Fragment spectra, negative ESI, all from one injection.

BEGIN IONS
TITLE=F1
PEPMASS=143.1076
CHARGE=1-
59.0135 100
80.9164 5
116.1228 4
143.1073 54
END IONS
Ion C8H15O2-, likely [M-H]- of C8H16O2; structure open. RT 19.6 min. Energy setting: 35.
Possible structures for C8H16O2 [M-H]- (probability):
  Hexyl acetate, CCCCCCOC(C)=O, p=0.25
  something else, p=0.75
Fragment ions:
  143.1073: precursor
  59.0135: C2H3O2-

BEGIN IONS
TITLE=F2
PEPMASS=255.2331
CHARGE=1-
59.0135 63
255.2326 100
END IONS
The ion is C16H31O2-. RT 20.6 min. Energy setting: 35.
Possible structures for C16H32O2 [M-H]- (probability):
  tetradecan-2-yl acetate, CCCCCCCCCCCCC(C)OC(C)=O, p=0.09
  tetradecan-6-yl acetate, CCCCCCCCC(CCCCC)OC(C)=O, p=0.07
  tetradecan-7-yl acetate, CCCCCCCC(CCCCCC)OC(C)=O, p=0.06
  something else, p=0.78
Fragment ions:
  255.2326: precursor
  59.0135: C2H3O2-

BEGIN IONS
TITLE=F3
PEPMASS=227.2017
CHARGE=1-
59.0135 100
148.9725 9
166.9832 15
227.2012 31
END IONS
Ion C14H27O2-, likely [M-H]- of C14H28O2; structure open. Likely class: Fatty Acyls. RT 19.7 min. Energy setting: 35.
Possible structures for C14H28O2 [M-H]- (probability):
  Dodecyl acetate, CCCCCCCCCCCCOC(C)=O, p=0.11
  Myristic acid, CCCCCCCCCCCCCC(=O)O, p=0.10
  something else, p=0.79
Fragment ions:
  227.2012: precursor
  59.0135: C2H3O2-

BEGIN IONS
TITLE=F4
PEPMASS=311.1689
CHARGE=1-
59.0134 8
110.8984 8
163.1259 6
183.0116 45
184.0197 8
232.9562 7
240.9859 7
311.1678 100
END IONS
Ion C17H27O3S-, likely [M-H]- of C17H28O3S; structure open. Likely class: Benzene and substituted derivatives. RT 20.5 min. Energy setting: 35.
Possible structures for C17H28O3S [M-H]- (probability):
  4-undecan-3-ylbenzenesulfonic acid, CCCCCCCCC(CC)c1ccc(S(=O)(=O)O)cc1, p=0.13
  4-undecan-6-ylbenzenesulfonic acid, CCCCCC(CCCCC)c1ccc(S(=O)(=O)O)cc1, p=0.11
  C11-LAS, CCCCCCC(CCCC)c1ccc(S(=O)(=O)O)cc1, p=0.07
  4-undecan-2-ylbenzenesulfonic acid, CCCCCCCCCC(C)c1ccc(S(=O)(=O)O)cc1, p=0.07
  something else, p=0.62
Fragment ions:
  311.1678: precursor
  184.0197: C8H8O3S-•
  183.0116: C8H7O3S-
  59.0134: C2H3O2-

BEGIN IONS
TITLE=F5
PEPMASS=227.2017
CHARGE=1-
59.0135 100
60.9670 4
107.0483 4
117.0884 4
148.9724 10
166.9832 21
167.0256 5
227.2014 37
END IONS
Ion C14H27O2-, likely [M-H]- of C14H28O2; structure open. Likely class: Fatty Acyls. RT 20.1 min. Energy setting: 35.
Possible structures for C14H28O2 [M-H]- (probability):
  Dodecyl acetate, CCCCCCCCCCCCOC(C)=O, p=0.11
  Myristic acid, CCCCCCCCCCCCCC(=O)O, p=0.10
  something else, p=0.79
Fragment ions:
  227.2014: precursor
  59.0135: C2H3O2-

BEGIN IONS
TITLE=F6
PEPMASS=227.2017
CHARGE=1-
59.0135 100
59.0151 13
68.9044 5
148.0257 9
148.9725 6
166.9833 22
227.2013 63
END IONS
Ion C14H27O2-, likely [M-H]- of C14H28O2; structure open. Likely class: Fatty Acyls. RT 20.2 min. Energy setting: 35.
Possible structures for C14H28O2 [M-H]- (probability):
  Dodecyl acetate, CCCCCCCCCCCCOC(C)=O, p=0.11
  Myristic acid, CCCCCCCCCCCCCC(=O)O, p=0.10
  something else, p=0.79
Fragment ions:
  227.2013: precursor
  59.0135: C2H3O2-

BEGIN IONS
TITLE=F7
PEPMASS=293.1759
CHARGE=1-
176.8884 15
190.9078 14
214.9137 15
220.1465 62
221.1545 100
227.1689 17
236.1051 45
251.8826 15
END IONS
The ion is C17H25O4-. RT 20.1 min. Energy setting: 35.
Fragment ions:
  236.1051: C13H16O4-•
  221.1545: C14H21O2-
  220.1465: C14H20O2-•

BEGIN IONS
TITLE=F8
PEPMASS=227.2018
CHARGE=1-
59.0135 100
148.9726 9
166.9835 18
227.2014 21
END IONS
Ion C14H27O2-, likely [M-H]- of C14H28O2; structure open. Likely class: Fatty Acyls. RT 19.6 min. Energy setting: 35.
Possible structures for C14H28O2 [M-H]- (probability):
  Dodecyl acetate, CCCCCCCCCCCCOC(C)=O, p=0.11
  Myristic acid, CCCCCCCCCCCCCC(=O)O, p=0.10
  something else, p=0.79
Fragment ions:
  227.2014: precursor
  59.0135: C2H3O2-

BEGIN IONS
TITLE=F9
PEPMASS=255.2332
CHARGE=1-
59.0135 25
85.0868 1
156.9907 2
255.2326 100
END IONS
The ion is C16H31O2-. RT 19.6 min. Energy setting: 35.
Possible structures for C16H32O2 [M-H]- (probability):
  tetradecan-2-yl acetate, CCCCCCCCCCCCC(C)OC(C)=O, p=0.09
  tetradecan-6-yl acetate, CCCCCCCCC(CCCCC)OC(C)=O, p=0.07
  tetradecan-7-yl acetate, CCCCCCCC(CCCCCC)OC(C)=O, p=0.07
  something else, p=0.77
Fragment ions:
  255.2326: precursor
  59.0135: C2H3O2-

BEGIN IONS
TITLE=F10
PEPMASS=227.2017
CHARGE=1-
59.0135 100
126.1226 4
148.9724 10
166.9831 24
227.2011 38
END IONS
Ion C14H27O2-, likely [M-H]- of C14H28O2; structure open. Likely class: Fatty Acyls. RT 19.8 min. Energy setting: 35.
Possible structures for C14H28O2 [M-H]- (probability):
  Dodecyl acetate, CCCCCCCCCCCCOC(C)=O, p=0.11
  Myristic acid, CCCCCCCCCCCCCC(=O)O, p=0.10
  something else, p=0.79
Fragment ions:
  227.2011: precursor
  59.0135: C2H3O2-

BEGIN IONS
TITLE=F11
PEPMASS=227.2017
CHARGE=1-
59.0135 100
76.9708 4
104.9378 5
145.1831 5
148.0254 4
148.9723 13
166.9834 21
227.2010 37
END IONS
Ion C14H27O2-, likely [M-H]- of C14H28O2; structure open. Likely class: Fatty Acyls. RT 19.9 min. Energy setting: 35.
Possible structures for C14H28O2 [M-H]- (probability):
  Dodecyl acetate, CCCCCCCCCCCCOC(C)=O, p=0.11
  Myristic acid, CCCCCCCCCCCCCC(=O)O, p=0.10
  something else, p=0.79
Fragment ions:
  227.2010: precursor
  59.0135: C2H3O2-

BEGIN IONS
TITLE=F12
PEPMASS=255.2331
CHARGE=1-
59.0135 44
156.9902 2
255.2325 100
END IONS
Ion C16H31O2-, likely [M-H]- of C16H32O2; structure open. RT 19.7 min. Energy setting: 35.
Possible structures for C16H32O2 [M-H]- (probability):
  Palmitic acid, CCCCCCCCCCCCCCCC(=O)O, p=0.30
  Tetradecyl acetate, CCCCCCCCCCCCCCOC(C)=O, p=0.07
  something else, p=0.63
Fragment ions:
  255.2325: precursor
  59.0135: C2H3O2-

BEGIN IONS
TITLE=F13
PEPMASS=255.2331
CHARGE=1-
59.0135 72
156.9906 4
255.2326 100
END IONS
The ion is C16H31O2-. RT 20.4 min. Energy setting: 35.
Possible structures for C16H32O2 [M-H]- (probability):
  tetradecan-2-yl acetate, CCCCCCCCCCCCC(C)OC(C)=O, p=0.09
  tetradecan-7-yl acetate, CCCCCCCC(CCCCCC)OC(C)=O, p=0.06
  Tetradecyl acetate, CCCCCCCCCCCCCCOC(C)=O, p=0.06
  tetradecan-6-yl acetate, CCCCCCCCC(CCCCC)OC(C)=O, p=0.06
  something else, p=0.73
Fragment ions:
  255.2326: precursor
  59.0135: C2H3O2-

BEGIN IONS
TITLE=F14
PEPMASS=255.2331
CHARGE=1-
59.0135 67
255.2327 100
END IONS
The ion is C16H31O2-. RT 20.1 min. Energy setting: 35.
Possible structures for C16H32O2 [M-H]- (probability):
  tetradecan-2-yl acetate, CCCCCCCCCCCCC(C)OC(C)=O, p=0.10
  Tetradecyl acetate, CCCCCCCCCCCCCCOC(C)=O, p=0.06
  tetradecan-6-yl acetate, CCCCCCCCC(CCCCC)OC(C)=O, p=0.06
  tetradecan-7-yl acetate, CCCCCCCC(CCCCCC)OC(C)=O, p=0.06
  something else, p=0.72
Fragment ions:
  255.2327: precursor
  59.0135: C2H3O2-

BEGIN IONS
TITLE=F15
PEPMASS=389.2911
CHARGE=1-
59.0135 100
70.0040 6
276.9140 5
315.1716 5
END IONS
The ion is C21H41O6-. RT 20.4 min. Energy setting: 35.
Fragment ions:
  59.0135: C2H3O2-

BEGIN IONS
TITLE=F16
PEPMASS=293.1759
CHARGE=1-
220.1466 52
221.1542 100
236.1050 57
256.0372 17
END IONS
The ion is C17H25O4-. RT 20.6 min. Energy setting: 35.
Fragment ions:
  236.1050: C13H16O4-•
  221.1542: C14H21O2-
  220.1466: C14H20O2-•

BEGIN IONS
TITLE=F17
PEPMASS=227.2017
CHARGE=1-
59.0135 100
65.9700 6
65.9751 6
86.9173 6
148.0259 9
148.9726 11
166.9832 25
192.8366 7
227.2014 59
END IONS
Ion C14H27O2-, likely [M-H]- of C14H28O2; structure open. Likely class: Fatty Acyls. RT 20.3 min. Energy setting: 35.
Possible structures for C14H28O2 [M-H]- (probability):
  Dodecyl acetate, CCCCCCCCCCCCOC(C)=O, p=0.11
  Myristic acid, CCCCCCCCCCCCCC(=O)O, p=0.10
  something else, p=0.79
Fragment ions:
  227.2014: precursor
  59.0135: C2H3O2-

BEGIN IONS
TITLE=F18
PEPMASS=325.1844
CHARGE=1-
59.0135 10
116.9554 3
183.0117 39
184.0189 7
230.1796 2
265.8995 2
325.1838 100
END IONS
Ion C18H29O3S-, likely [M-H]- of C18H30O3S; structure open. RT 19.6 min. Energy setting: 35.
Possible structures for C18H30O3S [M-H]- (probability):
  4-dodecan-3-ylbenzenesulfonic acid, CCCCCCCCCC(CC)c1ccc(S(=O)(=O)O)cc1, p=0.17
  4-dodecan-2-ylbenzenesulfonic acid, CCCCCCCCCCC(C)c1ccc(S(=O)(=O)O)cc1, p=0.11
  Dodecylbenzenesulfonic acid, CCCCCCCCCCCCc1ccc(S(=O)(=O)O)cc1, p=0.11
  4-dodecan-4-ylbenzenesulfonic acid, CCCCCCCCC(CCC)c1ccc(S(=O)(=O)O)cc1, p=0.04
  4-dodecan-5-ylbenzenesulfonic acid, CCCCCCCC(CCCC)c1ccc(S(=O)(=O)O)cc1, p=0.03
  something else, p=0.54
Fragment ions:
  325.1838: precursor
  184.0189: C8H8O3S-•
  183.0117: C8H7O3S-
  59.0135: C2H3O2-

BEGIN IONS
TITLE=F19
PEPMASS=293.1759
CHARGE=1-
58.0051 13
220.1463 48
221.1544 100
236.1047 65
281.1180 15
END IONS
The ion is C17H25O4-. Likely class: Prenol lipids. RT 20.4 min. Energy setting: 35.
Fragment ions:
  236.1047: C13H16O4-•
  221.1544: C14H21O2-
  220.1463: C14H20O2-•

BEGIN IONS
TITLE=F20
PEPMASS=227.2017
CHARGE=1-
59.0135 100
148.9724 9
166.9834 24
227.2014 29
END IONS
Ion C14H27O2-, likely [M-H]- of C14H28O2; structure open. Likely class: Fatty Acyls. RT 19.7 min. Energy setting: 35.
Possible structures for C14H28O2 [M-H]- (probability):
  Dodecyl acetate, CCCCCCCCCCCCOC(C)=O, p=0.11
  Myristic acid, CCCCCCCCCCCCCC(=O)O, p=0.10
  something else, p=0.79
Fragment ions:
  227.2014: precursor
  59.0135: C2H3O2-

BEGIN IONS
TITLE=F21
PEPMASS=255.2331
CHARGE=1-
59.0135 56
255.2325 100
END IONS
The ion is C16H31O2-. RT 20.7 min. Energy setting: 35.
Possible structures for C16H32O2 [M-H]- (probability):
  tetradecan-7-yl acetate, CCCCCCCC(CCCCCC)OC(C)=O, p=0.17
  tetradecan-2-yl acetate, CCCCCCCCCCCCC(C)OC(C)=O, p=0.11
  tetradecan-6-yl acetate, CCCCCCCCC(CCCCC)OC(C)=O, p=0.10
  tetradecan-4-yl acetate, CCCCCCCCCCC(CCC)OC(C)=O, p=0.07
  tetradecan-5-yl acetate, CCCCCCCCCC(CCCC)OC(C)=O, p=0.03
  something else, p=0.52
Fragment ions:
  255.2325: precursor
  59.0135: C2H3O2-

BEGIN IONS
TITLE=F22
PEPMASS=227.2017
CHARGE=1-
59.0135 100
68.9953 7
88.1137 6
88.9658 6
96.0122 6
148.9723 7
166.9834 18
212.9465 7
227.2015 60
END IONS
Ion C14H27O2-, likely [M-H]- of C14H28O2; structure open. Likely class: Fatty Acyls. RT 20.4 min. Energy setting: 35.
Possible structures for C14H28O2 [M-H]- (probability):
  Dodecyl acetate, CCCCCCCCCCCCOC(C)=O, p=0.11
  Myristic acid, CCCCCCCCCCCCCC(=O)O, p=0.10
  something else, p=0.79
Fragment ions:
  227.2015: precursor
  59.0135: C2H3O2-

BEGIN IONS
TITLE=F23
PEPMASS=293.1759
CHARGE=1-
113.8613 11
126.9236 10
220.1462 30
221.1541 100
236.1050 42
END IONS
The ion is C17H25O4-. RT 20.5 min. Energy setting: 35.
Fragment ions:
  236.1050: C13H16O4-•
  221.1541: C14H21O2-
  220.1462: C14H20O2-•

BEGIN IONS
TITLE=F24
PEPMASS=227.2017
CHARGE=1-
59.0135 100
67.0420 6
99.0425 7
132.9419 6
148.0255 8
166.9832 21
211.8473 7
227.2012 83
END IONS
Ion C14H27O2-, likely [M-H]- of C14H28O2; structure open. Likely class: Fatty Acyls. RT 20.5 min. Energy setting: 35.
Possible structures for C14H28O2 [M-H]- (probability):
  Dodecyl acetate, CCCCCCCCCCCCOC(C)=O, p=0.11
  Myristic acid, CCCCCCCCCCCCCC(=O)O, p=0.10
  something else, p=0.79
Fragment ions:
  227.2012: precursor
  59.0135: C2H3O2-

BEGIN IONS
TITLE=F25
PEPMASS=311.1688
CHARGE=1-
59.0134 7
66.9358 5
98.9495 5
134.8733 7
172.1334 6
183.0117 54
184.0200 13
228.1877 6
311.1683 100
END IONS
Ion C17H27O3S-, likely [M-H]- of C17H28O3S; structure open. RT 19.8 min. Energy setting: 35.
Possible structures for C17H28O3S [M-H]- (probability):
  4-undecan-3-ylbenzenesulfonic acid, CCCCCCCCC(CC)c1ccc(S(=O)(=O)O)cc1, p=0.13
  4-undecan-6-ylbenzenesulfonic acid, CCCCCC(CCCCC)c1ccc(S(=O)(=O)O)cc1, p=0.11
  C11-LAS, CCCCCCC(CCCC)c1ccc(S(=O)(=O)O)cc1, p=0.07
  4-undecan-2-ylbenzenesulfonic acid, CCCCCCCCCC(C)c1ccc(S(=O)(=O)O)cc1, p=0.07
  something else, p=0.62
Fragment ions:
  311.1683: precursor
  228.1877: C17H24-•
  184.0200: C8H8O3S-•
  183.0117: C8H7O3S-
  59.0134: C2H3O2-

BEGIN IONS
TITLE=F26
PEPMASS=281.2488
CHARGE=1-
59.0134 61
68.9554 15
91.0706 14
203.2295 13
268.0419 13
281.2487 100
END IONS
The ion is C18H33O2-. RT 20.0 min. Energy setting: 35.
Possible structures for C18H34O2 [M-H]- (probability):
  11E-Hexadecenyl acetate, CCCCC=CCCCCCCCCCCOC(C)=O, p=0.05
  7-Hexadecenyl acetate, CCCCCCCCC=CCCCCCCOC(C)=O, p=0.05
  something else, p=0.90
Fragment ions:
  281.2487: precursor
  59.0134: C2H3O2-

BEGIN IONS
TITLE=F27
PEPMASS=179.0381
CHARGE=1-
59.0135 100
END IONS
Ion C6H11O4S-, likely [M-H]- of C6H12O4S; structure open. RT 20.3 min. Energy setting: 35.
Fragment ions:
  59.0135: C2H3O2-

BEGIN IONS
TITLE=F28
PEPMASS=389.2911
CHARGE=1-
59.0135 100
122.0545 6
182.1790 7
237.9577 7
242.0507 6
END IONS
The ion is C21H41O6-. RT 20.0 min. Energy setting: 35.
Fragment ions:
  59.0135: C2H3O2-

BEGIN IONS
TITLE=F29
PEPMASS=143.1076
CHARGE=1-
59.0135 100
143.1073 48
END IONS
Ion C8H15O2-, likely [M-H]- of C8H16O2; structure open. RT 19.8 min. Energy setting: 35.
Possible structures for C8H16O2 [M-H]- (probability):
  Hexyl acetate, CCCCCCOC(C)=O, p=0.25
  something else, p=0.75
Fragment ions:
  143.1073: precursor
  59.0135: C2H3O2-

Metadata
Species: Vibrio cholerae
Mass spectrometer: Thermo Fusion Orbitrap
Strain: N16961 background
Method: hilic neg
Material: bacterial cells
This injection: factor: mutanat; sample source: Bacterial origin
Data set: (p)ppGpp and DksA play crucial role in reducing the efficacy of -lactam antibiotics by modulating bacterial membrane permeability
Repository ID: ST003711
